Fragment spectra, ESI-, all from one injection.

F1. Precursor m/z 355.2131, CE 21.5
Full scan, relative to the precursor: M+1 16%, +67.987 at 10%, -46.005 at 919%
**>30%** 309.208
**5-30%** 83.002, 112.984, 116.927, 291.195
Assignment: The ion is C19H31O6-. tR 1.5 min.
Peak formulas, by exact mass: 309.208 C18H29O4- (CH2O2 lost)

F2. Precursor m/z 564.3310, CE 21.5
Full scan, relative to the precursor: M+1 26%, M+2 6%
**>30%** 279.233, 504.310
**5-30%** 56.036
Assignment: Level 3: LPC 18:2 | C26H50NO7P | [M+HCOO]-. Double-bond position and branching are not determined. tR 2.4 min.
Peak formulas, by exact mass: 279.233 C18H31O2- | 504.310 C25H47NO7P- (C2H4O2 lost)

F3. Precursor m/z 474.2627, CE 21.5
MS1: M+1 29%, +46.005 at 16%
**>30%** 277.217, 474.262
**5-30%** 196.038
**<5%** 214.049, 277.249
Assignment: LPE 18:3, C23H42NO7P, [M-H]-; lysophosphatidylethanolamine by its class-specific fragments. Double-bond position and branching are not determined. tR 1.9 min.
Peak formulas, by exact mass: 196.038 C5H11NO5P- | 277.217 C18H29O2- | 474.262 C23H41NO7P- precursor

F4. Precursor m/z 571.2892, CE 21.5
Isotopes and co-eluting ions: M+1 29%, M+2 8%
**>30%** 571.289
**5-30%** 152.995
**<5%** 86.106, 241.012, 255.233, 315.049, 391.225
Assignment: Fragments are those of a lysophosphatidylinositol. Mass fits LPI 16:0, C25H49O12P, as [M-H]-. Branching and the place of the chain on the backbone are not determined. tR 2.4 min.
Peak formulas, by exact mass: 241.012 C6H10O8P- | 255.233 C16H31O2- | 315.049 C9H16O10P- | 391.225 C19H36O6P- | 571.289 C25H48O12P- precursor

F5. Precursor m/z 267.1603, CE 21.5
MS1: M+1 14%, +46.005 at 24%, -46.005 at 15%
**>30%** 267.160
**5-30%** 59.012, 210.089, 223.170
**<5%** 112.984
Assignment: The ion is C15H23O4-. tR 2.3 min.
Peak formulas, by exact mass: 210.089 C11H14O4-• | 223.170 C14H23O2- (CO2 lost) | 267.160 C15H23O4- precursor

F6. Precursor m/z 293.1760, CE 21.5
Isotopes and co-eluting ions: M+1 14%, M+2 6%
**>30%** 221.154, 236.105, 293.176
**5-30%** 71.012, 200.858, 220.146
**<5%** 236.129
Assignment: C17H25O4-; most likely C17H26O4 as [M-H]-. No structure assigned. tR 2.6 min.
Structure candidates for C17H26O4 [M-H]-, most likely first: CC(C)(C)C1=CC(O)(CCC(=O)O)C=C(C(C)(C)C)C1=O, p=0.37 | CCOC(=O)C1=CC(O)(C(C)(C)C)C(=O)C(C(C)(C)C)=C1, p=0.04 | (3,5-ditert-butyl-4-hydroxyphenyl) 3-hydroxypropanoate, CC(C)(C)c1cc(OC(=O)CCO)cc(C(C)(C)C)c1O, p=0.04 | none of these, p=0.55
Peak formulas, by exact mass: 220.146 C14H20O2-• | 221.154 C14H21O2- (C3H4O2 lost) | 236.105 C13H16O4-• | 293.176 C17H25O4- precursor

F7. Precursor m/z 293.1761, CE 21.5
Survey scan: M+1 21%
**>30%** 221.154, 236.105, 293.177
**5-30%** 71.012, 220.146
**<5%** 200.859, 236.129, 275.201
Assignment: C17H25O4-; most likely C17H26O4 as [M-H]-. No structure assigned. tR 2.8 min.
Structure candidates for C17H26O4 [M-H]-, most likely first: CC(C)(C)C1=CC(O)(CCC(=O)O)C=C(C(C)(C)C)C1=O, p=0.37 | CCOC(=O)C1=CC(O)(C(C)(C)C)C(=O)C(C(C)(C)C)=C1, p=0.04 | (3,5-ditert-butyl-4-hydroxyphenyl) 3-hydroxypropanoate, CC(C)(C)c1cc(OC(=O)CCO)cc(C(C)(C)C)c1O, p=0.04 | none of these, p=0.55
Peak formulas, by exact mass: 220.146 C14H20O2-• | 221.154 C14H21O2- (C3H4O2 lost) | 236.105 C13H16O4-• | 293.177 C17H25O4- precursor

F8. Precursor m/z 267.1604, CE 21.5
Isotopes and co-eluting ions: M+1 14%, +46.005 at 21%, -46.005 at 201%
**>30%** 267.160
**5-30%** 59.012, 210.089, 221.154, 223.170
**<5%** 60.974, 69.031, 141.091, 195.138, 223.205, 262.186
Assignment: The ion is C15H23O4-. tR 1.9 min.
Peak formulas, by exact mass: 210.089 C11H14O4-• | 221.154 C14H21O2- (CH2O2 lost) | 223.170 C14H23O2- (CO2 lost) | 267.160 C15H23O4- precursor

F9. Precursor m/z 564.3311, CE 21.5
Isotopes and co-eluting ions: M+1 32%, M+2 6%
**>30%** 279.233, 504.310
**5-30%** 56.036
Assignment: [M+HCOO]- of LPC 18:2, C26H50NO7P (rule-based lipid annotation). The chain is known only by its carbons and double bonds. tR 2.1 min.
Peak formulas, by exact mass: 279.233 C18H31O2- | 504.310 C25H47NO7P- (C2H4O2 lost)

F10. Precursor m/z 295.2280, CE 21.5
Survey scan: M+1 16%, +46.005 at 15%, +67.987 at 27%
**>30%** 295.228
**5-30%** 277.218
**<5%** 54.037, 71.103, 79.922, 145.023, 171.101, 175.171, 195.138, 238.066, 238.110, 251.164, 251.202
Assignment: The ion is C18H31O3-. tR 1.7 min.
Peak formulas, by exact mass: 175.171 C10H23O2- | 195.138 C12H19O2- | 251.202 C16H27O2- (C2H4O lost) | 277.218 C18H29O2- (H2O lost) | 295.228 C18H31O3- precursor

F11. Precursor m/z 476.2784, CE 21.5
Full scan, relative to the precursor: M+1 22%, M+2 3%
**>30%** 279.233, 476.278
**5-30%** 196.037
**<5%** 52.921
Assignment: C23H43NO7P-; most likely C23H44NO7P as [M-H]-. No structure assigned. tR 2.5 min.
Peak formulas, by exact mass: 196.037 C5H11NO5P- | 279.233 C18H31O2- | 476.278 C23H43NO7P- precursor

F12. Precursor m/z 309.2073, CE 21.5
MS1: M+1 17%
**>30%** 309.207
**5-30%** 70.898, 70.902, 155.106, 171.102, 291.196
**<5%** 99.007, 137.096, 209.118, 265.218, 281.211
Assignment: C18H29O4-; most likely C18H30O4 as [M-H]-. No structure assigned. tR 2.1 min.
Peak formulas, by exact mass: 171.102 C9H15O3- | 209.118 C12H17O3- | 265.218 C17H29O2- (CO2 lost) | 281.211 C17H29O3- (CO lost) | 291.196 C18H27O3- (H2O lost) | 309.207 C18H29O4- precursor

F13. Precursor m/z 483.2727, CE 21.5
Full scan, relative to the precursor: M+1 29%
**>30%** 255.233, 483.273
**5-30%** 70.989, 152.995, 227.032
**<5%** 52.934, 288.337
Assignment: Fragments are those of a lysophosphatidylglycerol. Mass fits LPG 16:0, C22H45O9P, as [M-H]-. Branching and the place of the chain on the backbone are not determined. tR 2.8 min.
Peak formulas, by exact mass: 227.032 C6H12O7P- | 255.233 C16H31O2- | 483.273 C22H44O9P- precursor

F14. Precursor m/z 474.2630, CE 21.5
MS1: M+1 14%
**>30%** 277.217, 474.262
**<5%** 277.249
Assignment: Level 3: LPE 18:3 | C23H42NO7P | [M-H]-. tR 1.5 min.
Peak formulas, by exact mass: 277.217 C18H29O2- | 474.262 C23H41NO7P- precursor

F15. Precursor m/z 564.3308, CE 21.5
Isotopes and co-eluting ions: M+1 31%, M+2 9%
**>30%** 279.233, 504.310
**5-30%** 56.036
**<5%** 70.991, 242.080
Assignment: Fragments are those of a lysophosphatidylcholine. Mass fits LPC 18:2, C26H50NO7P, as [M+HCOO]-. Double-bond position and branching are not determined. tR 1.9 min.
Peak formulas, by exact mass: 279.233 C18H31O2- | 504.310 C25H47NO7P- (C2H4O2 lost)

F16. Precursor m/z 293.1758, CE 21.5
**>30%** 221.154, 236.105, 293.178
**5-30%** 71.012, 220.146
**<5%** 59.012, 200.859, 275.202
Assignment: C17H25O4-; most likely C17H26O4 as [M-H]-. No structure assigned. tR 2.4 min.
Structure candidates for C17H26O4 [M-H]-, most likely first: CC(C)(C)C1=CC(O)(CCC(=O)O)C=C(C(C)(C)C)C1=O, p=0.37 | CCOC(=O)C1=CC(O)(C(C)(C)C)C(=O)C(C(C)(C)C)=C1, p=0.04 | (3,5-ditert-butyl-4-hydroxyphenyl) 3-hydroxypropanoate, CC(C)(C)c1cc(OC(=O)CCO)cc(C(C)(C)C)c1O, p=0.04 | none of these, p=0.55
Peak formulas, by exact mass: 221.154 C14H21O2- (C3H4O2 lost) | 236.105 C13H16O4-• | 293.178 C17H25O4- precursor

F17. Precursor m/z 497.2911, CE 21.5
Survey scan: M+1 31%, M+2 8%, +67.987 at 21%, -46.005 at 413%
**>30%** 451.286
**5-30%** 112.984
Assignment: Tentative composition C30H41O6-. tR 2.6 min.
Peak formulas, by exact mass: 451.286 C29H39O4- (CH2O2 lost)

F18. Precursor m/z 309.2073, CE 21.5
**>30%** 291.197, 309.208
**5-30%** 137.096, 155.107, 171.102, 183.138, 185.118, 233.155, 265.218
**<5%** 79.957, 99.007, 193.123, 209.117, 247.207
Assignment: C18H29O4-; most likely C18H30O4 as [M-H]-. No structure assigned. tR 1.9 min.
Peak formulas, by exact mass: 137.096 C9H13O- | 155.107 C9H15O2- | 171.102 C9H15O3- | 183.138 C11H19O2- | 185.118 C10H17O3- | 193.123 C12H17O2- | 209.117 C12H17O3- | 233.155 C15H21O2- (C3H8O2 lost) | 247.207 C17H27O- (CH2O3 lost) | 265.218 C17H29O2- (CO2 lost) | 291.197 C18H27O3- (H2O lost) | 309.208 C18H29O4- precursor

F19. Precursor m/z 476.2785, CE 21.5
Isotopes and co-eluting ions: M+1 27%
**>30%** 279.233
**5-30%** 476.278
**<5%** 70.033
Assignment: Lipid: LPE 18:2 (C23H44NO7P, [M-H]-). Double-bond position and branching are not determined. tR 2.1 min.
Peak formulas, by exact mass: 279.233 C18H31O2- | 476.278 C23H43NO7P- precursor

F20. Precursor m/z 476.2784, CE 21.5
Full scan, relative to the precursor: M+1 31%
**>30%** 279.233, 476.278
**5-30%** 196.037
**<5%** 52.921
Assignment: Level 3: LPE 18:2 | C23H44NO7P | [M-H]-. Double-bond position and branching are not determined. tR 2.7 min.
Peak formulas, by exact mass: 196.037 C5H11NO5P- | 279.233 C18H31O2- | 476.278 C23H43NO7P- precursor

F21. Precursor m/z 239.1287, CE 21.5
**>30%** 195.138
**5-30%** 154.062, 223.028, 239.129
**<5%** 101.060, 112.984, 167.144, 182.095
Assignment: C13H19O4-; most likely C13H20O4 as [M-H]-. No structure assigned. tR 2.4 min.
Structure candidates for C13H20O4 [M-H]-, most likely first: CC(C)CC(=O)C1=C(O)C(CC(C)C)OC1=O, p=0.07 | CC(C)(C)C(=O)C1(O)OC(=O)C=C1C(C)(C)C (in silico), p=0.07 | none of these, p=0.86
Peak formulas, by exact mass: 167.144 C11H19O- (C2O3 lost) | 195.138 C12H19O2- (CO2 lost) | 239.129 C13H19O4- precursor

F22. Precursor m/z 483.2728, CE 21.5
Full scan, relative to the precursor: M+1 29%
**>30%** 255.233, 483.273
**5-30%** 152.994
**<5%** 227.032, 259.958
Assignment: Lipid: LPG 16:0 (C22H45O9P, [M-H]-). tR 2.6 min.
Peak formulas, by exact mass: 227.032 C6H12O7P- | 255.233 C16H31O2- | 483.273 C22H44O9P- precursor

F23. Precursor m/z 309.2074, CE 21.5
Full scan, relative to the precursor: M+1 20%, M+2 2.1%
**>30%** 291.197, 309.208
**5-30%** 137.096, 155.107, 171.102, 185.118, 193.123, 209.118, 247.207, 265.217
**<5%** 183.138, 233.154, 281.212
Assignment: C18H29O4-; most likely C18H30O4 as [M-H]-. No structure assigned. tR 1.7 min.
Peak formulas, by exact mass: 171.102 C9H15O3- | 185.118 C10H17O3- | 193.123 C12H17O2- | 209.118 C12H17O3- | 233.154 C15H21O2- (C3H8O2 lost) | 247.207 C17H27O- (CH2O3 lost) | 265.217 C17H29O2- (CO2 lost) | 281.212 C17H29O3- (CO lost) | 291.197 C18H27O3- (H2O lost) | 309.208 C18H29O4- precursor

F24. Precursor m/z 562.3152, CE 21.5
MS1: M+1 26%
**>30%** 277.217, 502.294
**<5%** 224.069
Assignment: Level 3: LPC 18:3 | C26H48NO7P | [M+HCOO]-. tR 1.6 min.
Peak formulas, by exact mass: 277.217 C18H29O2- | 502.294 C25H45NO7P- (C2H4O2 lost)

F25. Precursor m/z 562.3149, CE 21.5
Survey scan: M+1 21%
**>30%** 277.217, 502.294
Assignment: lysophosphatidylcholine; LPC 18:3; C26H48NO7P; [M+HCOO]-. The chain is known only by its carbons and double bonds. tR 1.9 min.
Peak formulas, by exact mass: 277.217 C18H29O2- | 502.294 C25H45NO7P- (C2H4O2 lost)

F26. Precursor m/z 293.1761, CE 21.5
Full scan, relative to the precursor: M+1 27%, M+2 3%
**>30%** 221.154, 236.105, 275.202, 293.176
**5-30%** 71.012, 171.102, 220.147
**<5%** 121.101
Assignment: C17H25O4-; most likely C17H26O4 as [M-H]-. No structure assigned. tR 1.7 min.
Structure candidates for C17H26O4 [M-H]-, most likely first: CC(C)(C)C1=CC(O)(CCC(=O)O)C=C(C(C)(C)C)C1=O, p=0.36 | CCOC(=O)C1=CC(O)(C(C)(C)C)C(=O)C(C(C)(C)C)=C1, p=0.04 | (3,5-ditert-butyl-4-hydroxyphenyl) 3-hydroxypropanoate, CC(C)(C)c1cc(OC(=O)CCO)cc(C(C)(C)C)c1O, p=0.04 | none of these, p=0.56
Peak formulas, by exact mass: 171.102 C9H15O3- | 221.154 C14H21O2- (C3H4O2 lost) | 236.105 C13H16O4-• | 293.176 C17H25O4- precursor

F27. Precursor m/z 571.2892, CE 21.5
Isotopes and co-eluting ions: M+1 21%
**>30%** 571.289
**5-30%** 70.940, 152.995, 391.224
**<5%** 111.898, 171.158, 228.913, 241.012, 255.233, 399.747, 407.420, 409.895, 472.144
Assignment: Level 3: LPI 16:0 | C25H49O12P | [M-H]-. The spectrum gives chain length, not branching or attachment site. tR 2.2 min.
Peak formulas, by exact mass: 241.012 C6H10O8P- | 255.233 C16H31O2- | 391.224 C19H36O6P- | 571.289 C25H48O12P- precursor

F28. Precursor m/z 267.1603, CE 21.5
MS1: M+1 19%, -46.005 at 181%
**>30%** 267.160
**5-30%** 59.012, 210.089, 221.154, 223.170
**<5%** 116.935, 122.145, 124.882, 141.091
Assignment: The ion is C15H23O4-. tR 2.1 min.
Peak formulas, by exact mass: 141.091 C8H13O2- | 210.089 C11H14O4-• | 221.154 C14H21O2- (CH2O2 lost) | 223.170 C14H23O2- (CO2 lost) | 267.160 C15H23O4- precursor

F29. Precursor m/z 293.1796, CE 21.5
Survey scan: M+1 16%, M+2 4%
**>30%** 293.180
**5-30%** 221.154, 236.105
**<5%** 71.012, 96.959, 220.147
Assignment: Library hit: Myristyl sulfate; C14H30O4S; [M-H]-; CCCCCCCCCCCCCCOS(=O)(=O)O. Branching and double-bond position are not determined by this spectrum. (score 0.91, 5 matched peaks). tR 2.0 min.
Peak formulas, by exact mass: 96.959 HO4S- | 221.154 C14H21O2- (H8O2S lost) | 293.180 C14H29O4S- precursor

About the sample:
Species: Solanum lycopersicum
Instrument: Thermo Q Exactive Plus Orbitrap
Preparation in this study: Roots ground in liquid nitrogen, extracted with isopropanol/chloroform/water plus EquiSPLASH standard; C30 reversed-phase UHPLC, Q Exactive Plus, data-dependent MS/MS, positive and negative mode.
Sample metadata: material: roots; method: C30 reversed phase, negative mode; extract: isopropanol/chloroform/methanol lipid extraction; strain: Moneymaker; treatment: hypoxia (48 h waterlogging)
Data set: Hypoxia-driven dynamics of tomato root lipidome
